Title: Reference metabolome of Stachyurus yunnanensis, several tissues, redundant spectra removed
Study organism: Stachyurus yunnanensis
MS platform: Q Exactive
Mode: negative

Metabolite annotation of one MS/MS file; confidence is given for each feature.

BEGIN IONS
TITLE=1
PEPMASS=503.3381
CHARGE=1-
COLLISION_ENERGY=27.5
503.338 100 precursor
486.331 2
485.328 14 C30H45O5- loss of H2O
459.348 2 C29H47O4- loss of CO2
443.315 1
441.339 1 C29H45O3- loss of CH2O3
439.323 1 C29H43O3- loss of CH2O2 + H2O
421.309 1
419.297 1 C29H39O2- loss of CH8O4
401.283 1
71.050 1 C4H7O-
END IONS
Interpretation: The ion is C30H47O6-.

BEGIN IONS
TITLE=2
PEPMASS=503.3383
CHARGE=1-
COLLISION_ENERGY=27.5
503.339 100 precursor
485.329 3 C30H45O5- loss of H2O
357.266 1 C20H37O5-
145.015 1 C5H5O5-
118.927 2
117.929 1
116.929 1
101.025 1 C4H5O3-
97.030 2 C5H5O2-
89.024 1 C3H5O3-
71.050 1 C4H7O-
71.014 1 C3H3O2-
59.014 4 C2H3O2-
57.035 1 C3H5O-
END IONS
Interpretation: The ion is C30H47O6-.

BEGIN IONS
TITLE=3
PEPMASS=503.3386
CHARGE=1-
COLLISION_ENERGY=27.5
503.338 100 precursor
486.331 2
485.328 17 C30H45O5- loss of H2O
471.313 1 C29H43O5- loss of CH4O
459.348 1 C29H47O4- loss of CO2
453.302 7 C29H41O4- loss of CH6O2
443.318 2 C28H43O4- loss of C2H4O2
435.291 1 C29H39O3- loss of CH8O3
423.290 1 C28H39O3- loss of C2H8O3
421.314 2
409.313 1 C28H41O2- loss of C2H6O4
407.296 1 C28H39O2- loss of C2H8O4
73.029 1 C3H5O2-
71.050 2 C4H7O-
END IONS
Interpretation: The ion is C30H47O6-. Likely class: Prenol lipids.

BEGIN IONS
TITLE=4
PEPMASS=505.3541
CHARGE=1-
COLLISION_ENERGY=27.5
505.354 32 precursor
444.357 4
443.353 45 C29H47O3- loss of CH2O3
417.338 11 C27H45O3- loss of C3H4O3
403.322 13 C26H43O3-
388.330 9
387.327 100 C26H43O2-
357.280 8 C24H37O2-
101.025 6 C4H5O3-
END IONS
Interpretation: C30H49O6-; most likely C30H50O6 as [M-H]-. No structure assigned.

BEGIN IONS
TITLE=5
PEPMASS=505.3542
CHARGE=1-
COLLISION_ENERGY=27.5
505.353 30 precursor
443.354 16 C29H47O3- loss of CH2O3
418.342 10
417.338 100 C27H45O3- loss of C3H4O3
415.323 8 C27H43O3- loss of C3H6O3
403.323 23 C26H43O3-
387.327 34 C26H43O2-
END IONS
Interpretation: C30H49O6-; most likely C30H50O6 as [M-H]-. No structure assigned.

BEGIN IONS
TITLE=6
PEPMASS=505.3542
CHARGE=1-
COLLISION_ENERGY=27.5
505.354 100 precursor
487.340 1
447.311 1 C27H43O5- loss of C3H6O
445.335 2 C28H45O4- loss of C2H4O2
435.153 1
429.300 1 C27H41O4- loss of C3H8O2
403.323 1 C26H43O3-
59.014 1 C2H3O2-
57.035 3 C3H5O-
END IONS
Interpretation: The ion is C30H49O6-.

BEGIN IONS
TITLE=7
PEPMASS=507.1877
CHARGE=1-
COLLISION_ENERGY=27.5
179.036 9 C9H7O4-
177.020 5 C9H5O4-
135.045 100 C8H7O2-
END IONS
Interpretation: C25H31O11-; most likely C25H32O11 as [M-H]-. No structure assigned.
Chance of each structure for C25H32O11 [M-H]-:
  CC(C)(O)C1CC=C(C(=O)OCC2OC(Oc3ccc(C=CC(=O)O)cc3O)C(O)C(O)C2O)CC1 (in silico), p=7%
  C=CC(C)(O)CCC=C(C)C(=O)OCC1OC(Oc2ccc(C=CC(=O)O)cc2O)C(O)C(O)C1O (in silico), p=3%
  CC(C)(O)C1CC=C(C(=O)OCC2OC(Oc3cc(C=CC(=O)O)ccc3O)C(O)C(O)C2O)CC1 (in silico), p=3%
  other, p=87%

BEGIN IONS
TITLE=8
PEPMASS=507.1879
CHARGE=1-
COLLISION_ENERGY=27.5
507.186 12 precursor
179.035 96 C9H7O4-
135.045 100 C8H7O2-
59.014 7 C2H3O2-
END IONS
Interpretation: C25H31O11-; most likely C25H32O11 as [M-H]-. No structure assigned.
Chance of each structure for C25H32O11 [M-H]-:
  CC(C)(O)C1CC=C(C(=O)OCC2OC(Oc3ccc(C=CC(=O)O)cc3O)C(O)C(O)C2O)CC1 (in silico), p=7%
  C=CC(C)(O)CCC=C(C)C(=O)OCC1OC(Oc2ccc(C=CC(=O)O)cc2O)C(O)C(O)C1O (in silico), p=3%
  CC(C)(O)C1CC=C(C(=O)OCC2OC(Oc3cc(C=CC(=O)O)ccc3O)C(O)C(O)C2O)CC1 (in silico), p=3%
  other, p=87%

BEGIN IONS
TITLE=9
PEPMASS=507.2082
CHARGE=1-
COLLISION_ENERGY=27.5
341.109 56 C12H21O11-
313.057 53
225.113 23 C12H17O4-
193.051 26 C10H9O4-
183.103 93 C10H15O3-
179.056 35 C6H11O6-
169.014 100 C7H5O5-
161.046 27 C6H9O5-
134.038 28 C8H6O2-•
125.025 85 C6H5O3-
101.025 25 C4H5O3-
89.024 36 C3H5O3-
71.014 40 C3H3O2-
59.014 68 C2H3O2-
END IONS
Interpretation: The ion is C22H35O13-.

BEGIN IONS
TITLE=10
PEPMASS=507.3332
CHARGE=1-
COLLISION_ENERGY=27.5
507.333 100 precursor
449.291 21 C26H41O6- loss of C3H6O
361.202 14 C21H29O5-
263.165 89 C16H23O3-
261.150 7 C16H21O3-
249.150 11 C15H21O3-
245.155 64 C16H21O2-
233.155 9 C15H21O2-
159.103 32 C8H15O3-
97.066 11 C6H9O-
87.045 23 C4H7O2-
73.030 11 C3H5O2-
59.014 8 C2H3O2-
57.035 8 C3H5O-
END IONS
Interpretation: C29H47O7-; most likely C29H48O7 as [M-H]-. No structure assigned.
Chance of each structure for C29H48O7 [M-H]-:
  Rapisterone C, CCC(CC(O)C(C)(O)C1CCC2(O)C3=CC(=O)C4CC(O)C(O)CC4(C)C3CCC12C)C(C)(C)O, p=6%
  CCC(CC)C(O)CC(O)C(C)(O)C1CCC2(O)C3=CC(=O)C4CC(O)C(O)CC4(C)C3CCC12C, p=6%
  CCC(CC(C)(C)O)C(O)C(C)(O)C1CCC2(O)C3=CC(=O)C4CC(O)C(O)CC4(C)C3CCC12C, p=5%
  CC(C)(O)CCC(O)C(C)(O)C1CCC2(O)C3=CC(=O)C4C(C)(C)C(O)C(O)CC4(C)C3CCC12C, p=5%
  CC(O)C(CCC(C)(O)C1CCC2(O)C3=CC(=O)C4CC(O)C(O)CC4(C)C3CCC12C)C(C)(C)O, p=3%
  other, p=75%

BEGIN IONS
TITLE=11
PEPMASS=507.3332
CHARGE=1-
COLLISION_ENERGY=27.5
447.312 39 C27H43O5- loss of C2H4O2
285.186 14 C19H25O2-
59.014 100 C2H3O2-
END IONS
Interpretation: The ion is C29H47O7-.

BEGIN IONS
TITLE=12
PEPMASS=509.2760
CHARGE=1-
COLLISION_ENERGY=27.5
509.276 35 precursor
491.266 16 C27H39O8- loss of H2O
473.255 15 C27H37O7- loss of 2 H2O
299.149 7 C15H23O6-
227.129 10 C12H19O4-
225.114 21 C12H17O4-
209.118 100 C12H17O3-
207.103 43 C12H15O3-
185.119 8 C10H17O3-
171.103 22 C9H15O3-
163.113 17 C11H15O-
111.045 9 C6H7O2-
109.066 17 C7H9O-
83.050 11 C5H7O-
END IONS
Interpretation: C27H41O9-; most likely C27H42O9 as [M-H]-. No structure assigned.
